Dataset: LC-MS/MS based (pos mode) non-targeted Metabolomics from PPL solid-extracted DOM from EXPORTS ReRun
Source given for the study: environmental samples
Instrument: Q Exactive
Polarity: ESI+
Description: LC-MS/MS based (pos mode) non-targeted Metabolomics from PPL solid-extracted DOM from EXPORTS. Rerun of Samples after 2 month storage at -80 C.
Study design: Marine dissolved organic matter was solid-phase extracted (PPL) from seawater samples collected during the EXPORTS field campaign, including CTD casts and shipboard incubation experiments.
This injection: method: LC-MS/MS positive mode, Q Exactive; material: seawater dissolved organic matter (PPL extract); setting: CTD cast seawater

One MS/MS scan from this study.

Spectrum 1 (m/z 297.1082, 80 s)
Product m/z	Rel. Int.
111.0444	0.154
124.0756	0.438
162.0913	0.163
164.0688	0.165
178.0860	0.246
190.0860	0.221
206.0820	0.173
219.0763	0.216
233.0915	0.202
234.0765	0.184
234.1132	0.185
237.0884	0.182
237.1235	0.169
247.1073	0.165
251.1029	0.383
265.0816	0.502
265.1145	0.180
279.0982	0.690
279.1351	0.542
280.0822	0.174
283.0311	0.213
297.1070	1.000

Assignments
1 (297.1082): Ion formula C13H17N2O6+; adduct and structure open.
Peaks: 297.1070 C13H17N2O6+ (precursor); 280.0822 C13H14NO6+ (NH3 lost); 279.0982 C13H15N2O5+ (H2O lost); 251.1029 C12H15N2O4+ (CH2O2 lost); 237.0884 C11H13N2O4+ (C2H4O2 lost); 234.0765 C12H12NO4+ (CH5NO2 lost); 219.0763 C11H11N2O3+ (C2H6O3 lost); 206.0820 C11H12NO3+ (C2H5NO3 lost); 190.0860 C11H12NO2+; 178.0860 C10H12NO2+; 162.0913 C10H12NO+; 124.0756 C7H10NO+; 111.0444 C6H7O2+
